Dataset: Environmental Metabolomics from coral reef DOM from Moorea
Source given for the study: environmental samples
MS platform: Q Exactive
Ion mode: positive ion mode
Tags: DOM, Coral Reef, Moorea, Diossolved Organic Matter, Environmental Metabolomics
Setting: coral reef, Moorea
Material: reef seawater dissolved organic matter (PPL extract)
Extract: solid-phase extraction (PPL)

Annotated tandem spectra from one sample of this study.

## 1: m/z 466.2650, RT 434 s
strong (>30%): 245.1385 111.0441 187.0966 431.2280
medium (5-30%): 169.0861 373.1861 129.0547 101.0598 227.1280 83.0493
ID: Ion C21H40NO10+, likely [M+NH4]+ of C21H36O10; structure open.
Assigned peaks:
83.0493 C5H7O+
101.0598 C5H9O2+
111.0441 C6H7O2+
129.0547 C6H9O3+
169.0861 C9H13O3+
187.0966 C9H15O4+
227.1280 C12H19O4+
245.1385 C12H21O5+
373.1861 C18H29O8+ (loss of C3H11NO2)
431.2280 C21H35O9+ (loss of H2O + NH3)

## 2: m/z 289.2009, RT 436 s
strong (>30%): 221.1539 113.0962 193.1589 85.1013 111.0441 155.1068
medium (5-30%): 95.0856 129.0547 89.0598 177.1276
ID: Ion C15H29O5+, likely [M+H]+ of C15H28O5; structure open.
Assigned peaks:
85.1013 C6H13+
89.0598 C4H9O2+
95.0856 C7H11+
111.0441 C6H7O2+
113.0962 C7H13O+
129.0547 C6H9O3+
155.1068 C9H15O2+
177.1276 C12H17O+
193.1589 C13H21O+ (loss of C2H8O4)
221.1539 C14H21O2+ (loss of CH8O3)

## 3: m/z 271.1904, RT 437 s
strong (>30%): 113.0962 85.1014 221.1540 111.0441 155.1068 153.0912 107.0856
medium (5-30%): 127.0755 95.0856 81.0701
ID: Ion C15H27O4+, likely [M+H]+ of C15H26O4; structure open.
Assigned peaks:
81.0701 C6H9+
85.1014 C6H13+
95.0856 C7H11+
107.0856 C8H11+
111.0441 C6H7O2+
113.0962 C7H13O+
127.0755 C7H11O2+
153.0912 C9H13O2+
155.1068 C9H15O2+
221.1540 C14H21O2+ (loss of CH6O2)

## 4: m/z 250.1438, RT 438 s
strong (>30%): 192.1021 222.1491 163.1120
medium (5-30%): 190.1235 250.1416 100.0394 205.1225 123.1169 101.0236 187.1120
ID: Ion formula C14H20NO3+; adduct and structure open.
Assigned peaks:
100.0394 C4H6NO2+
101.0236 C4H5O3+
123.1169 C9H15+
163.1120 C11H15O+ (loss of C3H5NO2)
187.1120 C13H15O+ (loss of CH5NO2)
190.1235 C12H16NO+ (loss of C2H4O2)
192.1021 C11H14NO2+ (loss of C3H6O)
205.1225 C13H17O2+ (loss of CH3NO)
222.1491 C13H20NO2+ (loss of CO)
250.1416 C14H20NO3+ precursor

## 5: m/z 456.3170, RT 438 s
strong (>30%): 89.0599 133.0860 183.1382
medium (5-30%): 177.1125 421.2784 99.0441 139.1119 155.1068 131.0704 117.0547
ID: Ion C21H46NO9+, likely [M+NH4]+ of C21H42O9; structure open.
Assigned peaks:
89.0599 C4H9O2+
99.0441 C5H7O2+
117.0547 C5H9O3+
131.0704 C6H11O3+
133.0860 C6H13O3+
139.1119 C9H15O+
155.1068 C9H15O2+
177.1125 C8H17O4+
183.1382 C11H19O2+

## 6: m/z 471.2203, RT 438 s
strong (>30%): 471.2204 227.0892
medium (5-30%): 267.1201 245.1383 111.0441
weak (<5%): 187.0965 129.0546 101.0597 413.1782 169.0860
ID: Ion C21H36NaO10+, likely [M+Na]+ of C21H36O10; structure open.
Assigned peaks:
101.0597 C5H9O2+
111.0441 C6H7O2+
129.0546 C6H9O3+
169.0860 C9H13O3+
187.0965 C9H15O4+
227.0892 C9H16NaO5+
245.1383 C12H21O5+
267.1201 C12H20NaO5+
413.1782 C18H30NaO9+ (loss of C3H6O)
471.2204 C21H36NaO10+ precursor

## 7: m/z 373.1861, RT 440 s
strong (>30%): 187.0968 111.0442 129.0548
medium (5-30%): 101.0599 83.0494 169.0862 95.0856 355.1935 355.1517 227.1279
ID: Ion formula C18H29O8+; adduct and structure open.
Assigned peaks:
83.0494 C5H7O+
95.0856 C7H11+
101.0599 C5H9O2+
111.0442 C6H7O2+
129.0548 C6H9O3+
169.0862 C9H13O3+
187.0968 C9H15O4+
227.1279 C12H19O4+

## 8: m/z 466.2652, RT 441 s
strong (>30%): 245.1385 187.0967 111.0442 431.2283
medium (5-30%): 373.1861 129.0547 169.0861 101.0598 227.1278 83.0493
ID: Ion C21H40NO10+, likely [M+NH4]+ of C21H36O10; structure open.
Assigned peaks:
83.0493 C5H7O+
101.0598 C5H9O2+
111.0442 C6H7O2+
129.0547 C6H9O3+
169.0861 C9H13O3+
187.0967 C9H15O4+
227.1278 C12H19O4+
245.1385 C12H21O5+
373.1861 C18H29O8+ (loss of C3H11NO2)
431.2283 C21H35O9+ (loss of H2O + NH3)

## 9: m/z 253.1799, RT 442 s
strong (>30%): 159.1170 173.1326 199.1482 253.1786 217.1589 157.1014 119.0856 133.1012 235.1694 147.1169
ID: Ion C15H25O3+, likely [M+H]+ of C15H24O3; structure open.
Assigned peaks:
119.0856 C9H11+
133.1012 C10H13+
147.1169 C11H15+
157.1014 C12H13+ (loss of C3H12O3)
159.1170 C12H15+ (loss of C3H10O3)
173.1326 C13H17+ (loss of C2H8O3)
199.1482 C15H19+ (loss of 3 H2O)
217.1589 C15H21O+ (loss of 2 H2O)
235.1694 C15H23O2+ (loss of H2O)
253.1786 C15H25O3+ precursor

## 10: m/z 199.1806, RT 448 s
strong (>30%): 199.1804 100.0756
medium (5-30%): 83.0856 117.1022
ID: Ion C11H23N2O+, likely [M+H]+ of C11H22N2O; structure open.
Assigned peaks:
83.0856 C6H11+
100.0756 C5H10NO+ (loss of C6H13N)
117.1022 C5H13N2O+ (loss of C6H10)
199.1804 C11H23N2O+ precursor

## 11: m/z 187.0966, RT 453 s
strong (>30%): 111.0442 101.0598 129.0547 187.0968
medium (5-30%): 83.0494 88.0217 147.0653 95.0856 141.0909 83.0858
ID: Ion formula C9H15O4+; adduct and structure open.
Assigned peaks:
83.0494 C5H7O+
83.0858 C6H11+
95.0856 C7H11+ (loss of C2H4O4)
101.0598 C5H9O2+ (loss of C4H6O2)
111.0442 C6H7O2+ (loss of C3H8O2)
129.0547 C6H9O3+ (loss of C3H6O)
141.0909 C8H13O2+ (loss of CH2O2)
147.0653 C6H11O4+ (loss of C3H4)
187.0968 C9H15O4+ precursor

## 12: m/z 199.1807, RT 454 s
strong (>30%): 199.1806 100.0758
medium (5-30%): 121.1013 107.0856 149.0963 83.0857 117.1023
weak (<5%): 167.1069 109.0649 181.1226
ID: Ion C11H23N2O+, likely [M+H]+ of C11H22N2O; structure open.
Assigned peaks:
83.0857 C6H11+
100.0758 C5H10NO+ (loss of C6H13N)
107.0856 C8H11+ (loss of C3H12N2O)
109.0649 C7H9O+ (loss of C4H14N2)
117.1023 C5H13N2O+ (loss of C6H10)
121.1013 C9H13+ (loss of C2H10N2O)
199.1806 C11H23N2O+ precursor

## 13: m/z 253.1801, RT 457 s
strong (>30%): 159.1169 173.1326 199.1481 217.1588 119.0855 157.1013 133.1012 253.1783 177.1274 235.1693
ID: Ion C15H25O3+, likely [M+H]+ of C15H24O3; structure open.
Assigned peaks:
119.0855 C9H11+
133.1012 C10H13+
157.1013 C12H13+ (loss of C3H12O3)
159.1169 C12H15+ (loss of C3H10O3)
173.1326 C13H17+ (loss of C2H8O3)
177.1274 C12H17O+ (loss of C3H8O2)
199.1481 C15H19+ (loss of 3 H2O)
217.1588 C15H21O+ (loss of 2 H2O)
235.1693 C15H23O2+ (loss of H2O)
253.1783 C15H25O3+ precursor

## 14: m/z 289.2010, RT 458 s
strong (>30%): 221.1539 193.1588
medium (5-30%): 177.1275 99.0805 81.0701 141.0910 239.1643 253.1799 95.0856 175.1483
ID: Ion C15H29O5+, likely [M+H]+ of C15H28O5; structure open.
Assigned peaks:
81.0701 C6H9+
95.0856 C7H11+
99.0805 C6H11O+
141.0910 C8H13O2+
175.1483 C13H19+
177.1275 C12H17O+
193.1588 C13H21O+ (loss of C2H8O4)
221.1539 C14H21O2+ (loss of CH8O3)
239.1643 C14H23O3+ (loss of CH6O2)
253.1799 C15H25O3+ (loss of 2 H2O)

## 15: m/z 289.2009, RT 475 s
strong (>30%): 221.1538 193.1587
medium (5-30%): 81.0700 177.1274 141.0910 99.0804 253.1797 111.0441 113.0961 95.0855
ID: Ion C15H29O5+, likely [M+H]+ of C15H28O5; structure open.
Assigned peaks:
81.0700 C6H9+
95.0855 C7H11+
99.0804 C6H11O+
111.0441 C6H7O2+
113.0961 C7H13O+
141.0910 C8H13O2+
177.1274 C12H17O+
193.1587 C13H21O+ (loss of C2H8O4)
221.1538 C14H21O2+ (loss of CH8O3)
253.1797 C15H25O3+ (loss of 2 H2O)

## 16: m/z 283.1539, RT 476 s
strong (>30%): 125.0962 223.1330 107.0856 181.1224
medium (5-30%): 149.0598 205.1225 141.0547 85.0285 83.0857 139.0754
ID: Ion formula C15H23O5+; adduct and structure open.
Assigned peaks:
83.0857 C6H11+
85.0285 C4H5O2+
107.0856 C8H11+
125.0962 C8H13O+
139.0754 C8H11O2+
141.0547 C7H9O3+
149.0598 C9H9O2+
181.1224 C11H17O2+
205.1225 C13H17O2+ (loss of C2H6O3)
223.1330 C13H19O3+ (loss of C2H4O2)

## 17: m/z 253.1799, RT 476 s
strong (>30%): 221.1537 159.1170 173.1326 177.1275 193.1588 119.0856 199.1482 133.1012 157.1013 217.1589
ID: Ion formula C15H25O3+; adduct and structure open.
Assigned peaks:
119.0856 C9H11+
133.1012 C10H13+
157.1013 C12H13+ (loss of C3H12O3)
159.1170 C12H15+ (loss of C3H10O3)
173.1326 C13H17+ (loss of C2H8O3)
177.1275 C12H17O+ (loss of C3H8O2)
193.1588 C13H21O+ (loss of C2H4O2)
199.1482 C15H19+ (loss of 3 H2O)
217.1589 C15H21O+ (loss of 2 H2O)
221.1537 C14H21O2+ (loss of CH4O)

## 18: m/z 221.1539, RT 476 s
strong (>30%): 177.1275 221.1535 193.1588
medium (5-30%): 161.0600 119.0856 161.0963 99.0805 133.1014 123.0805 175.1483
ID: Ion formula C14H21O2+; adduct and structure open.
Assigned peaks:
99.0805 C6H11O+
119.0856 C9H11+
123.0805 C8H11O+ (loss of C6H10O)
133.1014 C10H13+ (loss of C4H8O2)
161.0963 C11H13O+ (loss of C3H8O)
175.1483 C13H19+ (loss of CH2O2)
177.1275 C12H17O+ (loss of C2H4O)
193.1588 C13H21O+ (loss of CO)
221.1535 C14H21O2+ precursor

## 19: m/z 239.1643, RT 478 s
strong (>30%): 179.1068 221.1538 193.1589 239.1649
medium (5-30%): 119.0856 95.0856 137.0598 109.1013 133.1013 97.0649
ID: Ion formula C14H23O3+; adduct and structure open.
Assigned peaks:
95.0856 C7H11+
97.0649 C6H9O+
109.1013 C8H13+
119.0856 C9H11+
133.1013 C10H13+
137.0598 C8H9O2+
179.1068 C11H15O2+ (loss of C3H8O)
193.1589 C13H21O+ (loss of CH2O2)
221.1538 C14H21O2+ (loss of H2O)
239.1649 C14H23O3+ precursor

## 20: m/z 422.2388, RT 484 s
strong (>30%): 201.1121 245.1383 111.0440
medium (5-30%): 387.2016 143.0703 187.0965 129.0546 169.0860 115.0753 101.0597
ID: Ion C19H36NO9+, likely [M+NH4]+ of C19H32O9; structure open.
Assigned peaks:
101.0597 C5H9O2+
111.0440 C6H7O2+
115.0753 C6H11O2+
129.0546 C6H9O3+
143.0703 C7H11O3+
169.0860 C9H13O3+
187.0965 C9H15O4+
201.1121 C10H17O4+
245.1383 C12H21O5+
387.2016 C19H31O8+ (loss of H2O + NH3)

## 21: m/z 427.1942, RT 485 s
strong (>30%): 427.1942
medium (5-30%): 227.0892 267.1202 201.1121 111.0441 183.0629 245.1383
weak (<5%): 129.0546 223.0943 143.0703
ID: Ion C19H32NaO9+, likely [M+Na]+ of C19H32O9; structure open.
Assigned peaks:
111.0441 C6H7O2+
129.0546 C6H9O3+
143.0703 C7H11O3+
183.0629 C7H12NaO4+
201.1121 C10H17O4+
223.0943 C10H16NaO4+
227.0892 C9H16NaO5+
245.1383 C12H21O5+
267.1202 C12H20NaO5+
427.1942 C19H32NaO9+ precursor

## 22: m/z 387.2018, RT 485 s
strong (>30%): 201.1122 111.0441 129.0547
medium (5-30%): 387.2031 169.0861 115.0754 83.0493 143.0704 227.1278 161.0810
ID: Tentative composition C19H31O8+.
Assigned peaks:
83.0493 C5H7O+
111.0441 C6H7O2+
115.0754 C6H11O2+
129.0547 C6H9O3+
143.0704 C7H11O3+
161.0810 C7H13O4+
169.0861 C9H13O3+
201.1122 C10H17O4+
227.1278 C12H19O4+
387.2031 C19H31O8+ precursor

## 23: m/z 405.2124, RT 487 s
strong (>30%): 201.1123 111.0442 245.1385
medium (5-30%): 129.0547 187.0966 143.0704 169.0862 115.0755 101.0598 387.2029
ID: Ion C19H33O9+, likely [M+H]+ of C19H32O9; structure open.
Assigned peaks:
101.0598 C5H9O2+
111.0442 C6H7O2+
115.0755 C6H11O2+
129.0547 C6H9O3+
143.0704 C7H11O3+
169.0862 C9H13O3+
187.0966 C9H15O4+
201.1123 C10H17O4+
245.1385 C12H21O5+

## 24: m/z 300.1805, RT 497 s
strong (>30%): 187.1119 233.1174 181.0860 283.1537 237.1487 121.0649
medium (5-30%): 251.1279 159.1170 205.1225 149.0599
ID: Ion C15H26NO5+, likely [M+NH4]+ of C15H22O5; structure open.
Assigned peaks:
121.0649 C8H9O+
149.0599 C9H9O2+
159.1170 C12H15+
181.0860 C10H13O3+
187.1119 C13H15O+
205.1225 C13H17O2+ (loss of C2H9NO3)
233.1174 C14H17O3+ (loss of CH9NO2)
237.1487 C14H21O3+ (loss of CH5NO2)
251.1279 C14H19O4+ (loss of CH7NO)
283.1537 C15H23O5+ (loss of NH3)

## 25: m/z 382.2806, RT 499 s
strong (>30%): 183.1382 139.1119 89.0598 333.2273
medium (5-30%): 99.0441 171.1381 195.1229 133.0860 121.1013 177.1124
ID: Ion C18H40NO7+, likely [M+NH4]+ of C18H36O7; structure open.
Assigned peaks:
89.0598 C4H9O2+
99.0441 C5H7O2+
121.1013 C9H13+
133.0860 C6H13O3+
139.1119 C9H15O+
171.1381 C10H19O2+
177.1124 C8H17O4+
183.1382 C11H19O2+
195.1229 C8H19O5+
333.2273 C17H33O6+ (loss of CH7NO)

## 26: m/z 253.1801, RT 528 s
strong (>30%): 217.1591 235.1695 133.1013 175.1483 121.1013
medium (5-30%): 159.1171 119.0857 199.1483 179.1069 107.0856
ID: Ion formula C15H25O3+; adduct and structure open.
Assigned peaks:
107.0856 C8H11+
119.0857 C9H11+
121.1013 C9H13+
133.1013 C10H13+
159.1171 C12H15+ (loss of C3H10O3)
175.1483 C13H19+ (loss of C2H6O3)
179.1069 C11H15O2+ (loss of C4H10O)
199.1483 C15H19+ (loss of 3 H2O)
217.1591 C15H21O+ (loss of 2 H2O)
235.1695 C15H23O2+ (loss of H2O)

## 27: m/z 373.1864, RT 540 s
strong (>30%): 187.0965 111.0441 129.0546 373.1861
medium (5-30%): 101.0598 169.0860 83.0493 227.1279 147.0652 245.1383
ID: Ion formula C18H29O8+; adduct and structure open.
Assigned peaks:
83.0493 C5H7O+
101.0598 C5H9O2+
111.0441 C6H7O2+
129.0546 C6H9O3+
147.0652 C6H11O4+
169.0860 C9H13O3+
187.0965 C9H15O4+
227.1279 C12H19O4+
245.1383 C12H21O5+
373.1861 C18H29O8+ precursor

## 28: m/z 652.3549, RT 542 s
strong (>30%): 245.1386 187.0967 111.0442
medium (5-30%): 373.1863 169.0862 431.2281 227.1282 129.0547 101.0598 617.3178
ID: Ion C30H54NO14+, likely [M+NH4]+ of C30H50O14; structure open.
Assigned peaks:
101.0598 C5H9O2+
111.0442 C6H7O2+
129.0547 C6H9O3+
169.0862 C9H13O3+
187.0967 C9H15O4+
227.1282 C12H19O4+
245.1386 C12H21O5+
373.1863 C18H29O8+
431.2281 C21H35O9+
617.3178 C30H49O13+ (loss of H2O + NH3)

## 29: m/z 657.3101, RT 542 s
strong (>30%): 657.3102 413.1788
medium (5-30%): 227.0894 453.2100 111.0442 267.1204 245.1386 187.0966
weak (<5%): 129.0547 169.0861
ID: Ion C30H50NaO14+, likely [M+Na]+ of C30H50O14; structure open. Likely class: Carboxylic acids and derivatives.
Assigned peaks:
111.0442 C6H7O2+
129.0547 C6H9O3+
169.0861 C9H13O3+
187.0966 C9H15O4+
227.0894 C9H16NaO5+
245.1386 C12H21O5+
267.1204 C12H20NaO5+
413.1788 C18H30NaO9+
453.2100 C21H34NaO9+
657.3102 C30H50NaO14+ precursor

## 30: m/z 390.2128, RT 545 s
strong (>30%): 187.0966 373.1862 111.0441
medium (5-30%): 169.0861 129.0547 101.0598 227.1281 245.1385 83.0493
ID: Ion formula C18H32NO8+; adduct and structure open.
Assigned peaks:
83.0493 C5H7O+
101.0598 C5H9O2+
111.0441 C6H7O2+
129.0547 C6H9O3+
169.0861 C9H13O3+
187.0966 C9H15O4+
227.1281 C12H19O4+
245.1385 C12H21O5+
373.1862 C18H29O8+ (loss of NH3)
